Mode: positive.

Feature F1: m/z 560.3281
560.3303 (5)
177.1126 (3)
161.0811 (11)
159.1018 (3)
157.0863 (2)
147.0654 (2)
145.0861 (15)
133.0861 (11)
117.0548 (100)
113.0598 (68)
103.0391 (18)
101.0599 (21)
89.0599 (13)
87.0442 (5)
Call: Likely formula C24H46O13 ([M+NH4]+, ion C24H50NO13+). Class: Carboxylic acids and derivatives. tR 378 s.
Ranked candidates for C24H46O13 [M+NH4]+: CCOC(=O)CCOCCOCCOCCOCCOCCOCCOCCOCCOCC(=O)OC: 0.37; COC(=O)CCOCCOCCOCCOCCOCCOCCOCCOCCOCCC(=O)OC: 0.13; CCOC(=O)CCOCCOCCOCCOCCOCCOCCOCCOCCOCCC(=O)O: 0.08; something else: 0.42
Peaks: 87.0442 = C4H7O2+; 89.0599 = C4H9O2+; 101.0599 = C5H9O2+; 103.0391 = C4H7O3+; 113.0598 = C6H9O2+; 117.0548 = C5H9O3+; 133.0861 = C6H13O3+; 145.0861 = C7H13O3+; 161.0811 = C7H13O4+; 560.3303 = C24H50NO13+ precursor

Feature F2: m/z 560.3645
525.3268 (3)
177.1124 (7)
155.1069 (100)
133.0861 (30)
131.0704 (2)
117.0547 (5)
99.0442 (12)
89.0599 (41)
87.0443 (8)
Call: Likely formula C25H50O12 ([M+NH4]+, ion C25H54NO12+). tR 367 s.
Peaks: 87.0443 = C4H7O2+; 89.0599 = C4H9O2+; 99.0442 = C5H7O2+; 117.0547 = C5H9O3+; 133.0861 = C6H13O3+; 155.1069 = C9H15O2+; 177.1124 = C8H17O4+

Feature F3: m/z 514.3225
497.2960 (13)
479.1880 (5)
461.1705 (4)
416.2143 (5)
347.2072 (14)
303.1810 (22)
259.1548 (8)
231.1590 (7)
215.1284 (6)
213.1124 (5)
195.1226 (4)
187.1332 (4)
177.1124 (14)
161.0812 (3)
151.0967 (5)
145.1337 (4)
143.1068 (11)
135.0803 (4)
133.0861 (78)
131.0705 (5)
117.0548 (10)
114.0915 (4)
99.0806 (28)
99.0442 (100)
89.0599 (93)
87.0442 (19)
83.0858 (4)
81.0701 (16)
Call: Likely formula C23H44O11 ([M+NH4]+, ion C23H48NO11+). tR 379 s.
Peaks: 81.0701 = C6H9+; 87.0442 = C4H7O2+; 89.0599 = C4H9O2+; 99.0442 = C5H7O2+; 99.0806 = C6H11O+; 117.0548 = C5H9O3+; 131.0705 = C6H11O3+; 133.0861 = C6H13O3+; 143.1068 = C8H15O2+; 151.0967 = C6H15O4+; 177.1124 = C8H17O4+; 187.1332 = C10H19O3+; 195.1226 = C8H19O5+; 213.1124 = C11H17O4+; 215.1284 = C11H19O4+; 231.1590 = C12H23O4+; 259.1548 = C13H23O5+; 416.2143 = C16H34NO11+; 497.2960 = C23H45O11+

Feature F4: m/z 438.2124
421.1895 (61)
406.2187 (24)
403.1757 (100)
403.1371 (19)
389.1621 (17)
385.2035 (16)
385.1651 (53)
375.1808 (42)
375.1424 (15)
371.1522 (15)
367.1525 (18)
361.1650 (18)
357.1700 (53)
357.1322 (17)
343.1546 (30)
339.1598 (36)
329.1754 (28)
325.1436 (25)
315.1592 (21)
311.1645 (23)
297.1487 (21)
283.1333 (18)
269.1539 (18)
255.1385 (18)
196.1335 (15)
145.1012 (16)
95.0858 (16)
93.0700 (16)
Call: Likely formula C22H28O8 ([M+NH4]+, ion C22H32NO8+). tR 375 s.
Peaks: 93.0700 = C7H9+; 95.0858 = C7H11+; 145.1012 = C11H13+; 196.1335 = C11H18NO2+; 255.1385 = C17H19O2+; 269.1539 = C18H21O2+; 297.1487 = C19H21O3+; 311.1645 = C20H23O3+; 315.1592 = C19H23O4+; 325.1436 = C20H21O4+; 329.1754 = C20H25O4+; 339.1598 = C21H23O4+; 343.1546 = C20H23O5+; 357.1700 = C21H25O5+; 361.1650 = C20H25O6+; 375.1808 = C21H27O6+; 385.1651 = C22H25O6+; 403.1757 = C22H27O7+

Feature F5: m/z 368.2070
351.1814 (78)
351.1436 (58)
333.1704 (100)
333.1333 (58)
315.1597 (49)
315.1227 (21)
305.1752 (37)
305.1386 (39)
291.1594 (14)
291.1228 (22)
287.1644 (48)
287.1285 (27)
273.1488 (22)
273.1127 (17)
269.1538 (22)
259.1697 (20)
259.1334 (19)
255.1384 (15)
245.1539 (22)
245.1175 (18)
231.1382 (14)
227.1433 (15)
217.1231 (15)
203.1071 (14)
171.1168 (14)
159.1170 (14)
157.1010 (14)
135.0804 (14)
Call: Likely formula C19H26O6 ([M+NH4]+, ion C19H30NO6+). tR 379 s.
Peaks: 135.0804 = C9H11O+; 157.1010 = C12H13+; 159.1170 = C12H15+; 171.1168 = C13H15+; 203.1071 = C13H15O2+; 217.1231 = C14H17O2+; 227.1433 = C16H19O+; 231.1382 = C15H19O2+; 245.1539 = C16H21O2+; 255.1384 = C17H19O2+; 259.1334 = C16H19O3+; 259.1697 = C17H23O2+; 269.1538 = C18H21O2+; 273.1127 = C16H17O4+; 273.1488 = C17H21O3+; 287.1285 = C17H19O4+; 287.1644 = C18H23O3+; 291.1228 = C16H19O5+; 291.1594 = C17H23O4+; 305.1386 = C17H21O5+; 305.1752 = C18H25O4+; 315.1597 = C19H23O4+; 333.1704 = C19H25O5+; 351.1814 = C19H27O6+

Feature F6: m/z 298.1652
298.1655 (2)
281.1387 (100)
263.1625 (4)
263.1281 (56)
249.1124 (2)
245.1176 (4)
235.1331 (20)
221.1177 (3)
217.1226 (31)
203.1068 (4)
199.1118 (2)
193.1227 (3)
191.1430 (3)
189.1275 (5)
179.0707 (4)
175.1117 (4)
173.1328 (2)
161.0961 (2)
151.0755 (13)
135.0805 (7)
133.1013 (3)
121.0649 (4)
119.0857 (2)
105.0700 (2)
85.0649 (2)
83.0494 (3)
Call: Likely formula C15H20O5 ([M+NH4]+, ion C15H24NO5+). tR 372 s.
Peaks: 135.0805 = C9H11O+; 151.0755 = C9H11O2+; 189.1275 = C13H17O+; 217.1226 = C14H17O2+; 235.1331 = C14H19O3+; 263.1281 = C15H19O4+; 281.1387 = C15H21O5+; 298.1655 = C15H24NO5+ precursor

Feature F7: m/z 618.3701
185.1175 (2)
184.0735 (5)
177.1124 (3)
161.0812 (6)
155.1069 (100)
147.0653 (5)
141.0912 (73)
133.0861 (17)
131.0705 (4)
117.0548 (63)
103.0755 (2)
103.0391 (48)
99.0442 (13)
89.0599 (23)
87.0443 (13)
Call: Likely formula C27H52O14 ([M+NH4]+, ion C27H56NO14+). Class: Carboxylic acids and derivatives. tR 381 s.
Peaks: 87.0443 = C4H7O2+; 89.0599 = C4H9O2+; 99.0442 = C5H7O2+; 103.0391 = C4H7O3+; 117.0548 = C5H9O3+; 133.0861 = C6H13O3+; 141.0912 = C8H13O2+; 147.0653 = C6H11O4+; 155.1069 = C9H15O2+; 161.0812 = C7H13O4+

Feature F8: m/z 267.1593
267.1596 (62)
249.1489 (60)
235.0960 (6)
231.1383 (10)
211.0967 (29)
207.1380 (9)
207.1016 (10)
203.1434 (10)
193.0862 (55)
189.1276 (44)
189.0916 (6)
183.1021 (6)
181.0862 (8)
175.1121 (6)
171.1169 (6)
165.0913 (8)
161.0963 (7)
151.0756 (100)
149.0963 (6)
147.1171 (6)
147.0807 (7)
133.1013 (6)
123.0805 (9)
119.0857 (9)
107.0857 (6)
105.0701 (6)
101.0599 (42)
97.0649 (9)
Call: Ion formula C15H23O4+; adduct and structure open. tR 380 s.
Peaks: 97.0649 = C6H9O+; 101.0599 = C5H9O2+; 105.0701 = C8H9+; 107.0857 = C8H11+; 119.0857 = C9H11+; 123.0805 = C8H11O+; 133.1013 = C10H13+; 147.0807 = C10H11O+; 147.1171 = C11H15+; 149.0963 = C10H13O+; 151.0756 = C9H11O2+; 161.0963 = C11H13O+; 165.0913 = C10H13O2+; 171.1169 = C13H15+; 175.1121 = C12H15O+; 181.0862 = C10H13O3+; 183.1021 = C10H15O3+; 189.0916 = C12H13O2+; 189.1276 = C13H17O+; 193.0862 = C11H13O3+; 203.1434 = C14H19O+; 207.1016 = C12H15O3+; 207.1380 = C13H19O2+; 211.0967 = C11H15O4+; 231.1383 = C15H19O2+; 249.1489 = C15H21O3+; 267.1596 = C15H23O4+ precursor

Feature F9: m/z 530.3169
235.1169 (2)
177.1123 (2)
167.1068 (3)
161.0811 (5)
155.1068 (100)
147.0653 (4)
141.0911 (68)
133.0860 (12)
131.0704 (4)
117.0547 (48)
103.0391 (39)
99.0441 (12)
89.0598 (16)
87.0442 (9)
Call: Likely formula C23H44O12 ([M+NH4]+, ion C23H48NO12+). Class: Carboxylic acids and derivatives. tR 368 s.
Peaks: 87.0442 = C4H7O2+; 89.0598 = C4H9O2+; 99.0441 = C5H7O2+; 103.0391 = C4H7O3+; 117.0547 = C5H9O3+; 133.0860 = C6H13O3+; 141.0911 = C8H13O2+; 155.1068 = C9H15O2+; 161.0811 = C7H13O4+

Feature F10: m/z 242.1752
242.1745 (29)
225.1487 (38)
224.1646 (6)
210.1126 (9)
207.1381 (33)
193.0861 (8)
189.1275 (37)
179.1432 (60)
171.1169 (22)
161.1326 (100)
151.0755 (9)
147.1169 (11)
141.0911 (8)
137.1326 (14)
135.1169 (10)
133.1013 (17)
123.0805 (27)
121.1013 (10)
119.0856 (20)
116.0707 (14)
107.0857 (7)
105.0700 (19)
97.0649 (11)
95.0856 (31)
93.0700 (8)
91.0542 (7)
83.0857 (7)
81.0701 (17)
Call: Ion formula C13H24NO3+; adduct and structure open. tR 377 s.
Peaks: 81.0701 = C6H9+; 83.0857 = C6H11+; 91.0542 = C7H7+; 93.0700 = C7H9+; 95.0856 = C7H11+; 97.0649 = C6H9O+; 105.0700 = C8H9+; 107.0857 = C8H11+; 116.0707 = C5H10NO2+; 119.0856 = C9H11+; 121.1013 = C9H13+; 123.0805 = C8H11O+; 133.1013 = C10H13+; 135.1169 = C10H15+; 137.1326 = C10H17+; 141.0911 = C8H13O2+; 147.1169 = C11H15+; 161.1326 = C12H17+; 171.1169 = C13H15+; 179.1432 = C12H19O+; 189.1275 = C13H17O+; 207.1381 = C13H19O2+; 224.1646 = C13H22NO2+; 225.1487 = C13H21O3+; 242.1745 = C13H24NO3+ precursor

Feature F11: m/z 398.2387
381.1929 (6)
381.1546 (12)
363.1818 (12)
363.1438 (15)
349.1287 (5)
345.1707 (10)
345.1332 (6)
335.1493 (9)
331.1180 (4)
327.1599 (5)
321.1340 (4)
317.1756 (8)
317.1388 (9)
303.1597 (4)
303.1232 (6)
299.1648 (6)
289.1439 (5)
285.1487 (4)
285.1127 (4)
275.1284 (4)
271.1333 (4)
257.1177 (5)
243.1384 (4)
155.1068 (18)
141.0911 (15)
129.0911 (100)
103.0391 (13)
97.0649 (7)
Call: Likely formula C17H32O9 ([M+NH4]+, ion C17H36NO9+). tR 367 s.
Peaks: 97.0649 = C6H9O+; 103.0391 = C4H7O3+; 129.0911 = C7H13O2+; 141.0911 = C8H13O2+; 155.1068 = C9H15O2+

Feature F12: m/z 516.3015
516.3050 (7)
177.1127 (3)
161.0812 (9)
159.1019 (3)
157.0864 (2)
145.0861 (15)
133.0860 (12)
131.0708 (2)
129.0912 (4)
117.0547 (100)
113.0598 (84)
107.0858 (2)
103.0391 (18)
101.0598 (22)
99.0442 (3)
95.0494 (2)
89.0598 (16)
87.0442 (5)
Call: Likely formula C22H42O12 ([M+NH4]+, ion C22H46NO12+). Class: Carboxylic acids and derivatives. tR 369 s.
Peaks: 87.0442 = C4H7O2+; 89.0598 = C4H9O2+; 101.0598 = C5H9O2+; 103.0391 = C4H7O3+; 113.0598 = C6H9O2+; 117.0547 = C5H9O3+; 129.0912 = C7H13O2+; 133.0860 = C6H13O3+; 145.0861 = C7H13O3+; 161.0812 = C7H13O4+; 516.3050 = C22H46NO12+ precursor

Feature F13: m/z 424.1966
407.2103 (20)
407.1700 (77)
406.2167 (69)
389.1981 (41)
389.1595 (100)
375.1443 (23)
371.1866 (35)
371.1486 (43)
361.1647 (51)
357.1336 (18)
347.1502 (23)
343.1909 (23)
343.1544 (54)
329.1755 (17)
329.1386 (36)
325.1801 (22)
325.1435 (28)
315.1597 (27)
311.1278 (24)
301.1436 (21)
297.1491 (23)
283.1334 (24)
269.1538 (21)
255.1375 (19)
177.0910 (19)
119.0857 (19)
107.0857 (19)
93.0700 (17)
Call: Likely formula C21H26O8 ([M+NH4]+, ion C21H30NO8+). tR 378 s.
Peaks: 93.0700 = C7H9+; 107.0857 = C8H11+; 119.0857 = C9H11+; 177.0910 = C11H13O2+; 255.1375 = C17H19O2+; 269.1538 = C18H21O2+; 283.1334 = C18H19O3+; 297.1491 = C19H21O3+; 301.1436 = C18H21O4+; 311.1278 = C19H19O4+; 315.1597 = C19H23O4+; 325.1435 = C20H21O4+; 329.1386 = C19H21O5+; 329.1755 = C20H25O4+; 343.1544 = C20H23O5+; 347.1502 = C19H23O6+; 357.1336 = C20H21O6+; 361.1647 = C20H25O6+; 371.1486 = C21H23O6+; 375.1443 = C20H23O7+; 389.1595 = C21H25O7+; 407.1700 = C21H27O8+

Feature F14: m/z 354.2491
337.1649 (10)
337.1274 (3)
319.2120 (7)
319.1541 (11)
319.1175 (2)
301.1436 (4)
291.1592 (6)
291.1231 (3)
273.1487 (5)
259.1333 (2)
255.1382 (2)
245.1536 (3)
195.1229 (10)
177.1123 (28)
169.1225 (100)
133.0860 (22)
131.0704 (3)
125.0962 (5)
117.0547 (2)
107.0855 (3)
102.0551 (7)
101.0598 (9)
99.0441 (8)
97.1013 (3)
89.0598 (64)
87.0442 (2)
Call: Likely formula C16H32O7 ([M+NH4]+, ion C16H36NO7+). tR 375 s.
Peaks: 89.0598 = C4H9O2+; 99.0441 = C5H7O2+; 101.0598 = C5H9O2+; 125.0962 = C8H13O+; 133.0860 = C6H13O3+; 169.1225 = C10H17O2+; 177.1123 = C8H17O4+; 195.1229 = C8H19O5+; 319.2120 = C16H31O6+

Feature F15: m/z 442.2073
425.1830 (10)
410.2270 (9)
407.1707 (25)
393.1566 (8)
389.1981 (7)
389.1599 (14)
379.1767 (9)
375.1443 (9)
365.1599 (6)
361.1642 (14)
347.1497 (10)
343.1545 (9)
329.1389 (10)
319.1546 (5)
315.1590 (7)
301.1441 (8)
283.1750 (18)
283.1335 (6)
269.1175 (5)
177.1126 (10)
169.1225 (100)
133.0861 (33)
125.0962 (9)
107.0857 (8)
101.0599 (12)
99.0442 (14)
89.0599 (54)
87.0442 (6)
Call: Likely formula C21H28O9 ([M+NH4]+, ion C21H32NO9+). tR 368 s.
Peaks: 87.0442 = C4H7O2+; 89.0599 = C4H9O2+; 99.0442 = C5H7O2+; 101.0599 = C5H9O2+; 107.0857 = C8H11+; 125.0962 = C8H13O+; 133.0861 = C6H13O3+; 169.1225 = C10H17O2+; 177.1126 = C8H17O4+; 283.1335 = C18H19O3+; 283.1750 = C12H27O7+; 301.1441 = C18H21O4+; 315.1590 = C19H23O4+; 319.1546 = C18H23O5+; 329.1389 = C19H21O5+; 343.1545 = C20H23O5+; 347.1497 = C19H23O6+; 361.1642 = C20H25O6+; 365.1599 = C19H25O7+; 375.1443 = C20H23O7+; 389.1599 = C21H25O7+; 407.1707 = C21H27O8+

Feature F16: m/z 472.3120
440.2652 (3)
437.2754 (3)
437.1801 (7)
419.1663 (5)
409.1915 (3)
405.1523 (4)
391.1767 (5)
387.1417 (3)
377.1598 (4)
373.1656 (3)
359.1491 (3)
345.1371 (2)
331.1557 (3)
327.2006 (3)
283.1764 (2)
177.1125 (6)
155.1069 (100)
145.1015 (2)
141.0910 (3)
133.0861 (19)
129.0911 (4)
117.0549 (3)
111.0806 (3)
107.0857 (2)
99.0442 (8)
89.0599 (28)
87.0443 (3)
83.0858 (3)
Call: Likely formula C21H42O10 ([M+NH4]+, ion C21H46NO10+). tR 377 s.
Peaks: 89.0599 = C4H9O2+; 99.0442 = C5H7O2+; 133.0861 = C6H13O3+; 155.1069 = C9H15O2+; 177.1125 = C8H17O4+

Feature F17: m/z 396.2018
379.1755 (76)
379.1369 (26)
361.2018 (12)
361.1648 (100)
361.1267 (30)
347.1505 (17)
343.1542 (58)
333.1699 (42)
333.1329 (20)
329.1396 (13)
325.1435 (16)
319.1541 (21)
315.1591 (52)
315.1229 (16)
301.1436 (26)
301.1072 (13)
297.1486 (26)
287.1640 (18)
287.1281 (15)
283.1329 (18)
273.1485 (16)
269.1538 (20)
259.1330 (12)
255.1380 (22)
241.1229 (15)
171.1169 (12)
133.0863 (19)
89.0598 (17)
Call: Likely formula C20H26O7 ([M+NH4]+, ion C20H30NO7+). tR 373 s.
Peaks: 89.0598 = C4H9O2+; 133.0863 = C6H13O3+; 171.1169 = C13H15+; 255.1380 = C17H19O2+; 259.1330 = C16H19O3+; 269.1538 = C18H21O2+; 273.1485 = C17H21O3+; 283.1329 = C18H19O3+; 287.1281 = C17H19O4+; 287.1640 = C18H23O3+; 297.1486 = C19H21O3+; 301.1072 = C17H17O5+; 301.1436 = C18H21O4+; 315.1229 = C18H19O5+; 315.1591 = C19H23O4+; 319.1541 = C18H23O5+; 325.1435 = C20H21O4+; 329.1396 = C19H21O5+; 333.1329 = C18H21O6+; 333.1699 = C19H25O5+; 343.1542 = C20H23O5+; 361.1648 = C20H25O6+; 379.1755 = C20H27O7+

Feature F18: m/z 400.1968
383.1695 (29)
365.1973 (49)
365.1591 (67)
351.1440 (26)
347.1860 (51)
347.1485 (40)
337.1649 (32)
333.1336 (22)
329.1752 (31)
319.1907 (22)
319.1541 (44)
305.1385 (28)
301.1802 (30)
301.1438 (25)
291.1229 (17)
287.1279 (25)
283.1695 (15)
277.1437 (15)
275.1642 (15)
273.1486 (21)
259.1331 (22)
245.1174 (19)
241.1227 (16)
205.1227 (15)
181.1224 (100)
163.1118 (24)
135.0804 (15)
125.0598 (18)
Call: Likely formula C19H26O8 ([M+NH4]+, ion C19H30NO8+). tR 367 s.
Peaks: 125.0598 = C7H9O2+; 135.0804 = C9H11O+; 163.1118 = C11H15O+; 181.1224 = C11H17O2+; 205.1227 = C13H17O2+; 241.1227 = C16H17O2+; 259.1331 = C16H19O3+; 273.1486 = C17H21O3+; 275.1642 = C17H23O3+; 277.1437 = C16H21O4+; 287.1279 = C17H19O4+; 291.1229 = C16H19O5+; 301.1438 = C18H21O4+; 305.1385 = C17H21O5+; 319.1541 = C18H23O5+; 333.1336 = C18H21O6+; 337.1649 = C18H25O6+; 347.1485 = C19H23O6+; 351.1440 = C18H23O7+; 365.1591 = C19H25O7+; 383.1695 = C19H27O8+

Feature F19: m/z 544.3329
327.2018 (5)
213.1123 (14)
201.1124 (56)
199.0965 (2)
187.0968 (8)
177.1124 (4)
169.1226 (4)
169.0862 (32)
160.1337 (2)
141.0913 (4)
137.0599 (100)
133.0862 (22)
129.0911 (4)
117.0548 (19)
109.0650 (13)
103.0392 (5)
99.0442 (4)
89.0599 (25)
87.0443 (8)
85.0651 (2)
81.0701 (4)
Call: Likely formula C24H46O12 ([M+NH4]+, ion C24H50NO12+). tR 380 s.
Peaks: 81.0701 = C6H9+; 87.0443 = C4H7O2+; 89.0599 = C4H9O2+; 103.0392 = C4H7O3+; 109.0650 = C7H9O+; 117.0548 = C5H9O3+; 129.0911 = C7H13O2+; 133.0862 = C6H13O3+; 137.0599 = C8H9O2+; 169.0862 = C9H13O3+; 169.1226 = C10H17O2+; 177.1124 = C8H17O4+; 187.0968 = C9H15O4+; 201.1124 = C10H17O4+; 213.1123 = C11H17O4+; 327.2018 = C14H31O8+

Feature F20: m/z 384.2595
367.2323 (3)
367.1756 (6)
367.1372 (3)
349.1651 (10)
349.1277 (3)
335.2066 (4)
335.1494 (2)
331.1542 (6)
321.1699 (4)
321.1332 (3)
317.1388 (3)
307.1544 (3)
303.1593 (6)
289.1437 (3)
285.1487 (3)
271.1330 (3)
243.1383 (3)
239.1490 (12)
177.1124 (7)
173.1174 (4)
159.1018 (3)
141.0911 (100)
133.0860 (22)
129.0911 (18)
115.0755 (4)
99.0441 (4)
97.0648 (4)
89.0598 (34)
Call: Likely formula C17H34O8 ([M+NH4]+, ion C17H38NO8+). tR 377 s.
Peaks: 89.0598 = C4H9O2+; 129.0911 = C7H13O2+; 133.0860 = C6H13O3+; 141.0911 = C8H13O2+; 177.1124 = C8H17O4+; 239.1490 = C10H23O6+

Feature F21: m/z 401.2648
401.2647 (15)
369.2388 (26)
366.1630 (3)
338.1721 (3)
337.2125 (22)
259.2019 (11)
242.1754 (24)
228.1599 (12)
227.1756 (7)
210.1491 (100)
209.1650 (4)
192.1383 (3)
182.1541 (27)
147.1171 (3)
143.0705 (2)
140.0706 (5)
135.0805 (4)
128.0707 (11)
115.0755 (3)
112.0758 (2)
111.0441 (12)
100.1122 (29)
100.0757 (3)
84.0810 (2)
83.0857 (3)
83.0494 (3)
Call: Likely formula C20H36N2O6 ([M+H]+, ion C20H37N2O6+). Class: Fatty Acyls. tR 371 s.
Ranked candidates for C20H36N2O6 [M+H]+: COC(=O)CCCCC(=O)NCCCCCCNC(=O)CCCCC(=O)OC: 0.24; O=C(O)CCCCCC(=O)NCCCCCCNC(=O)CCCCCC(=O)O: 0.03; something else: 0.73
Peaks: 100.1122 = C6H14N+; 111.0441 = C6H7O2+; 128.0707 = C6H10NO2+; 135.0805 = C9H11O+; 140.0706 = C7H10NO2+; 182.1541 = C11H20NO+; 210.1491 = C12H20NO2+; 227.1756 = C12H23N2O2+; 228.1599 = C12H22NO3+; 242.1754 = C13H24NO3+; 259.2019 = C13H27N2O3+; 337.2125 = C18H29N2O4+; 369.2388 = C19H33N2O5+; 401.2647 = C20H37N2O6+ precursor

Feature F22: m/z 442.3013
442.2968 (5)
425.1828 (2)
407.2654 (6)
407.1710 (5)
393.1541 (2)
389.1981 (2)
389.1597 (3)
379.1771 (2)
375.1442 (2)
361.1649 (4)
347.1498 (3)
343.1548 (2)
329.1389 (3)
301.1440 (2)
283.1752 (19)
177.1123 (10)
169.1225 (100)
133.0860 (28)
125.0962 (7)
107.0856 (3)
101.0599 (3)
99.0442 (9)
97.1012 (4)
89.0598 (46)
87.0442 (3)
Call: Likely formula C20H40O9 ([M+NH4]+, ion C20H44NO9+). Class: Fatty Acyls. tR 370 s.
Peaks: 89.0598 = C4H9O2+; 99.0442 = C5H7O2+; 125.0962 = C8H13O+; 133.0860 = C6H13O3+; 169.1225 = C10H17O2+; 177.1123 = C8H17O4+; 283.1752 = C12H27O7+; 407.2654 = C20H39O8+; 442.2968 = C20H44NO9+ precursor

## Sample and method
Source given for the study: Ocean Environmental Samples
Instrument: Q Exactive
This injection: method: Q Exactive
Study: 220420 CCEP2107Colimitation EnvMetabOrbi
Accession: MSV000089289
